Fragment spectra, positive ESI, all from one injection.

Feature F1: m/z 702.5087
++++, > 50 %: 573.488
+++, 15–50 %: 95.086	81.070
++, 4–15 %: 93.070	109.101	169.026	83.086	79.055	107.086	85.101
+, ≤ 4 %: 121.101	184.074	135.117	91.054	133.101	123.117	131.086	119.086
The ion is C38H73NO8P+. Class: Glycerophospholipids. (p = 0.99). It comes off at 5.2 min.
Annotated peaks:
- 79.055: C6H7+
- 81.070: C6H9+
- 83.086: C6H11+
- 85.101: C6H13+
- 93.070: C7H9+
- 95.086: C7H11+
- 107.086: C8H11+
- 109.101: C8H13+
- 169.026: C4H10O5P+
- 573.488: C37H65O4+

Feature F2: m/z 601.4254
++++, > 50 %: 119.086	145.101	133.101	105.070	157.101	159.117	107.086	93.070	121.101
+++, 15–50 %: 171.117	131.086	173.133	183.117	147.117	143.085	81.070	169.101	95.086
The ion is C40H57O4+. Class: Prenol lipids. (p = 1.00). It comes off at 6.0 min.
Annotated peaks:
- 81.070: C6H9+
- 93.070: C7H9+
- 95.086: C7H11+
- 105.070: C8H9+
- 107.086: C8H11+
- 119.086: C9H11+
- 121.101: C9H13+
- 131.086: C10H11+
- 133.101: C10H13+
- 143.085: C11H11+
- 145.101: C11H13+
- 147.117: C11H15+
- 157.101: C12H13+
- 159.117: C12H15+
- 169.101: C13H13+
- 171.117: C13H15+
- 173.133: C13H17+
- 183.117: C14H15+

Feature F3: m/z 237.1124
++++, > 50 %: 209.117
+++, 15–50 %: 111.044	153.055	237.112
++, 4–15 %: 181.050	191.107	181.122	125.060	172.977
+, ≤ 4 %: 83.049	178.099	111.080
The ion is C13H17O4+. (p = 0.99). It comes off at 5.1 min.
Annotated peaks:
- 111.044: C6H7O2+
- 125.060: C7H9O2+
- 153.055: C8H9O3+
- 181.050: C9H9O4+
- 181.122: C11H17O2+
- 191.107: C12H15O2+
- 209.117: C12H17O3+
- 237.112: C13H17O4+ (precursor)

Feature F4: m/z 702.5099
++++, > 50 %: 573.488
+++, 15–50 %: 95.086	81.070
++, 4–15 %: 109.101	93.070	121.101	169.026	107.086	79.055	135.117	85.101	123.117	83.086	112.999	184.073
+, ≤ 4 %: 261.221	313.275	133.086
The ion is C38H73NO8P+. Class: Glycerophospholipids. (p = 0.99). It comes off at 5.4 min.
Annotated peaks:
- 79.055: C6H7+
- 81.070: C6H9+
- 83.086: C6H11+
- 85.101: C6H13+
- 93.070: C7H9+
- 95.086: C7H11+
- 107.086: C8H11+
- 109.101: C8H13+
- 112.999: CH6O4P+
- 121.101: C9H13+
- 123.117: C9H15+
- 135.117: C10H15+
- 169.026: C4H10O5P+
- 184.073: C5H15NO4P+
- 573.488: C37H65O4+

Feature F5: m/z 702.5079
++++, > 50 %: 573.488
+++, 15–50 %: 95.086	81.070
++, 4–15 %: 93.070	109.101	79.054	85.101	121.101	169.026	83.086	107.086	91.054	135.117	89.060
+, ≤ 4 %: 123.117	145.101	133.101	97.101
The ion is C38H73NO8P+. Class: Glycerophospholipids. (p = 0.99). It comes off at 5.5 min.
Annotated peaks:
- 79.054: C6H7+
- 81.070: C6H9+
- 83.086: C6H11+
- 85.101: C6H13+
- 91.054: C7H7+
- 93.070: C7H9+
- 95.086: C7H11+
- 107.086: C8H11+
- 109.101: C8H13+
- 121.101: C9H13+
- 135.117: C10H15+
- 169.026: C4H10O5P+
- 573.488: C37H65O4+

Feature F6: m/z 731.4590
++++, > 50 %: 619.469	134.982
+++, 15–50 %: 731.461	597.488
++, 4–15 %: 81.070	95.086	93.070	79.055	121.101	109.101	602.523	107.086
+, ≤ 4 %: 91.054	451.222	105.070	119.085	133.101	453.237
Likely formula C40H69O8P ([M+Na]+, ion C40H69NaO8P+). Class: Glycerophospholipids. (p = 0.92). It comes off at 5.6 min.
Structure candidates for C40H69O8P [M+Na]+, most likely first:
- 30% CCC=CCC=CCC=CCCCCCCCC(=O)OC(COC(=O)CCCCCCCC=CCC=CCCCCC)COP(=O)(O)OC
- 7% CCC=CCC=CCC=CCCCCCCCCCC(=O)OC(COC(=O)CCCCCCCC=CCC=CCCC)COP(=O)(O)OC
- 63% not listed
Annotated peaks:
- 79.055: C6H7+
- 81.070: C6H9+
- 93.070: C7H9+
- 95.086: C7H11+
- 107.086: C8H11+
- 109.101: C8H13+
- 121.101: C9H13+
- 134.982: CH5NaO4P+
- 731.461: C40H69NaO8P+ (precursor)

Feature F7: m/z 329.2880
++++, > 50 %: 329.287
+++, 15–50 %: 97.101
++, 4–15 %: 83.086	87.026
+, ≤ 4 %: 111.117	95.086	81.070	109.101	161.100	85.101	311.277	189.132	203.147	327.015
Likely formula C20H40OS ([M+H]+, ion C20H41OS+). (p = 0.73). It comes off at 5.9 min.
Annotated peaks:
- 81.070: C6H9+
- 83.086: C6H11+
- 85.101: C6H13+
- 87.026: C4H7S+
- 95.086: C7H11+
- 97.101: C7H13+
- 109.101: C8H13+
- 111.117: C8H15+
- 161.100: C8H17OS+
- 189.132: C10H21OS+
- 203.147: C11H23OS+
- 311.277: C20H39S+
- 329.287: C20H41OS+ (precursor)

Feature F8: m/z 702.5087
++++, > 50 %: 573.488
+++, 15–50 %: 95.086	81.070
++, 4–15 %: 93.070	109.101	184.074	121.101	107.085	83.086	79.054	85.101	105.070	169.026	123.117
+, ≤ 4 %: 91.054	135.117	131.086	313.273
The ion is C38H73NO8P+. Class: Glycerophospholipids. (p = 0.99). It comes off at 5.3 min.
Annotated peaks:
- 79.054: C6H7+
- 81.070: C6H9+
- 83.086: C6H11+
- 85.101: C6H13+
- 93.070: C7H9+
- 95.086: C7H11+
- 105.070: C8H9+
- 107.085: C8H11+
- 109.101: C8H13+
- 121.101: C9H13+
- 123.117: C9H15+
- 169.026: C4H10O5P+
- 184.074: C5H15NO4P+
- 573.488: C37H65O4+

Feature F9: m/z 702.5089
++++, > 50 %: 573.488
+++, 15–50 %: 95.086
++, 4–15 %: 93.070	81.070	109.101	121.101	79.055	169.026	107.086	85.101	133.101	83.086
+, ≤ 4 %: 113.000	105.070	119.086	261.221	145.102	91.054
The ion is C38H73NO8P+. Class: Glycerophospholipids. (p = 0.99). It comes off at 5.6 min.
Annotated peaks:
- 79.055: C6H7+
- 81.070: C6H9+
- 83.086: C6H11+
- 85.101: C6H13+
- 93.070: C7H9+
- 95.086: C7H11+
- 107.086: C8H11+
- 109.101: C8H13+
- 121.101: C9H13+
- 133.101: C10H13+
- 169.026: C4H10O5P+
- 573.488: C37H65O4+

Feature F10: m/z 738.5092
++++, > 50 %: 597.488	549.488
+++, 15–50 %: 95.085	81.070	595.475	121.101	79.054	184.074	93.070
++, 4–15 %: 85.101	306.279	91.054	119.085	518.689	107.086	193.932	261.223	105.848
The ion is C41H73NO8P+. Class: Glycerophospholipids. (p = 0.99). It comes off at 5.3 min.
Annotated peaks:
- 79.054: C6H7+
- 81.070: C6H9+
- 85.101: C6H13+
- 91.054: C7H7+
- 93.070: C7H9+
- 95.085: C7H11+
- 107.086: C8H11+
- 119.085: C9H11+
- 121.101: C9H13+
- 184.074: C5H15NO4P+
- 261.223: C18H29O+
- 306.279: C20H36NO+
- 549.488: C35H65O4+
- 595.475: C39H63O4+
- 597.488: C39H65O4+

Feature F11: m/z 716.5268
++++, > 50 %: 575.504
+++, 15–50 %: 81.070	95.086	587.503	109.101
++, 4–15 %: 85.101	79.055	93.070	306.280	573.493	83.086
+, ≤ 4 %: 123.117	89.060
Level 3: PE 34:2 | C39H74NO8P | [M+H]+. It comes off at 5.4 min.
Annotated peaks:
- 79.055: C6H7+
- 81.070: C6H9+
- 83.086: C6H11+
- 85.101: C6H13+
- 93.070: C7H9+
- 95.086: C7H11+
- 109.101: C8H13+
- 306.280: C20H36NO+
- 575.504: C37H67O4+
- 587.503: C38H67O4+

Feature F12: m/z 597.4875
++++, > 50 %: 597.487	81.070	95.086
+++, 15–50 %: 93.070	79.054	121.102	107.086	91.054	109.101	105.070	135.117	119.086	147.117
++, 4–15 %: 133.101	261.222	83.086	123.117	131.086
The ion is C39H65O4+. Class: Glycerolipids. (p = 1.00). It comes off at 5.3 min.
Annotated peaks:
- 79.054: C6H7+
- 81.070: C6H9+
- 83.086: C6H11+
- 91.054: C7H7+
- 93.070: C7H9+
- 95.086: C7H11+
- 105.070: C8H9+
- 107.086: C8H11+
- 109.101: C8H13+
- 119.086: C9H11+
- 121.102: C9H13+
- 123.117: C9H15+
- 131.086: C10H11+
- 133.101: C10H13+
- 135.117: C10H15+
- 147.117: C11H15+
- 261.222: C18H29O+
- 597.487: C39H65O4+ (precursor)

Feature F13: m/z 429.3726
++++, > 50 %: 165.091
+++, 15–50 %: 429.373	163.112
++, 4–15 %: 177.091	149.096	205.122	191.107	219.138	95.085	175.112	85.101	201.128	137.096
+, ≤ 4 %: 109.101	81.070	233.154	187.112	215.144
The ion is C29H49O2+. Class: Prenol lipids. (p = 0.98). It comes off at 6.5 min.
Structure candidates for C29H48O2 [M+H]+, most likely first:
- 26% Cc1c(C)c2c(c(C)c1O)CCC(C)(C=CCC(C)CCCC(C)CCCC(C)C)O2
- 74% not listed
Annotated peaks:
- 85.101: C6H13+
- 95.085: C7H11+
- 137.096: C9H13O+
- 149.096: C10H13O+
- 163.112: C11H15O+
- 165.091: C10H13O2+
- 175.112: C12H15O+
- 177.091: C11H13O2+
- 191.107: C12H15O2+
- 201.128: C14H17O+
- 205.122: C13H17O2+
- 219.138: C14H19O2+
- 429.373: C29H49O2+ (precursor)

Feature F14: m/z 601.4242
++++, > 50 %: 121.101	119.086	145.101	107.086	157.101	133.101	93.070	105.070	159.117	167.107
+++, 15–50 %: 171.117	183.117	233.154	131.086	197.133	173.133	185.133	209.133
The ion is C40H57O4+. Class: Prenol lipids. (p = 1.00). It comes off at 5.5 min.
Annotated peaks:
- 93.070: C7H9+
- 105.070: C8H9+
- 107.086: C8H11+
- 119.086: C9H11+
- 121.101: C9H13+
- 131.086: C10H11+
- 133.101: C10H13+
- 145.101: C11H13+
- 157.101: C12H13+
- 159.117: C12H15+
- 167.107: C10H15O2+
- 171.117: C13H15+
- 173.133: C13H17+
- 183.117: C14H15+
- 185.133: C14H17+
- 197.133: C15H17+
- 209.133: C16H17+
- 233.154: C15H21O2+

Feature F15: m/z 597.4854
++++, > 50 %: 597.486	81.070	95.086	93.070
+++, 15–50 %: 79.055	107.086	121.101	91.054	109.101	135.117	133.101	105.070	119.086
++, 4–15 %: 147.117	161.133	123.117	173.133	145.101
The ion is C39H65O4+. Class: Glycerolipids. (p = 1.00). It comes off at 5.3 min.
Annotated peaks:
- 79.055: C6H7+
- 81.070: C6H9+
- 91.054: C7H7+
- 93.070: C7H9+
- 95.086: C7H11+
- 105.070: C8H9+
- 107.086: C8H11+
- 109.101: C8H13+
- 119.086: C9H11+
- 121.101: C9H13+
- 123.117: C9H15+
- 133.101: C10H13+
- 135.117: C10H15+
- 145.101: C11H13+
- 147.117: C11H15+
- 161.133: C12H17+
- 173.133: C13H17+
- 597.486: C39H65O4+ (precursor)

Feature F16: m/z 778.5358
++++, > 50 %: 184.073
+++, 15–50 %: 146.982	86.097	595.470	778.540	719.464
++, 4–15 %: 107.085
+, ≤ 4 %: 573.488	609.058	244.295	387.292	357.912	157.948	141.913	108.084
The ion is C42H78NNaO8P+. Class: Glycerophospholipids. (p = 0.97). It comes off at 5.2 min.
Annotated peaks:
- 86.097: C5H12N+
- 107.085: C8H11+
- 146.982: C2H5NaO4P+
- 719.464: C39H69NaO8P+
- 778.540: C42H78NNaO8P+ (precursor)

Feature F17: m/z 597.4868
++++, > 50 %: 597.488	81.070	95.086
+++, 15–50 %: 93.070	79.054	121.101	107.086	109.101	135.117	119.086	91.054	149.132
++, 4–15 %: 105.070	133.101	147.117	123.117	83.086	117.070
The ion is C39H65O4+. Class: Glycerolipids. (p = 1.00). It comes off at 5.4 min.
Annotated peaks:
- 79.054: C6H7+
- 81.070: C6H9+
- 83.086: C6H11+
- 91.054: C7H7+
- 93.070: C7H9+
- 95.086: C7H11+
- 105.070: C8H9+
- 107.086: C8H11+
- 109.101: C8H13+
- 117.070: C9H9+
- 119.086: C9H11+
- 121.101: C9H13+
- 123.117: C9H15+
- 133.101: C10H13+
- 135.117: C10H15+
- 147.117: C11H15+
- 149.132: C11H17+
- 597.488: C39H65O4+ (precursor)

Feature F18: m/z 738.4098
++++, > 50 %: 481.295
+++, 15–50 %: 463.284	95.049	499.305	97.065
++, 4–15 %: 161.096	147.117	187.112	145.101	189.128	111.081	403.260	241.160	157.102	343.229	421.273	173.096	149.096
[M+NH4]+ of C38H56O13. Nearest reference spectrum Cucurbitacin B 2-O-beta-D-glucoside, CC(=O)OC(C)(C)C=CC(=O)C(C)(O)C1C(O)CC2(C)C3CC=C4C(CC(OC5OC(CO)C(O)C(O)C5O)C(=O)C4(C)C)C3(C)C(=O)CC12C; the fit is partial, so an isomer is as likely. Compound class: Lipids and lipid-like molecules > Steroids and steroid derivatives. It comes off at 3.7 min.
Annotated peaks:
- 95.049: C6H7O+
- 97.065: C6H9O+
- 111.081: C7H11O+
- 161.096: C11H13O+
- 189.128: C13H17O+
- 421.273: C28H37O3+
- 481.295: C30H41O5+
- 499.305: C30H43O6+

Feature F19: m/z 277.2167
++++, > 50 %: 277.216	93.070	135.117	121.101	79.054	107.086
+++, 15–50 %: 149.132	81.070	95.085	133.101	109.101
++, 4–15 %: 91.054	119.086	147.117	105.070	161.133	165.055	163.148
The ion is C18H29O2+. May be an in-source fragment. (p = 1.00). It comes off at 5.0 min.
Annotated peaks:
- 79.054: C6H7+
- 81.070: C6H9+
- 91.054: C7H7+
- 93.070: C7H9+
- 95.085: C7H11+
- 105.070: C8H9+
- 107.086: C8H11+
- 109.101: C8H13+
- 119.086: C9H11+
- 121.101: C9H13+
- 133.101: C10H13+
- 135.117: C10H15+
- 147.117: C11H15+
- 149.132: C11H17+
- 161.133: C12H17+
- 163.148: C12H19+
- 277.216: C18H29O2+ (precursor)

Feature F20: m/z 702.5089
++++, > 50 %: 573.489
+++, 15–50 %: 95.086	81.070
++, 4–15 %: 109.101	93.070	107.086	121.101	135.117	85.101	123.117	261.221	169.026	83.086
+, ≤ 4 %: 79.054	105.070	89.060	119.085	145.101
The ion is C38H73NO8P+. Class: Glycerophospholipids. (p = 0.99). It comes off at 5.7 min.
Annotated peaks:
- 81.070: C6H9+
- 83.086: C6H11+
- 85.101: C6H13+
- 93.070: C7H9+
- 95.086: C7H11+
- 107.086: C8H11+
- 109.101: C8H13+
- 121.101: C9H13+
- 123.117: C9H15+
- 135.117: C10H15+
- 169.026: C4H10O5P+
- 261.221: C18H29O+
- 573.489: C37H65O4+

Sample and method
Organism: Cucumis melo
Mass spectrometer: Q Exactive
This injection: treatment: Pseudomonas 1606; material: stem 2
Title: bacterized plants
Accession: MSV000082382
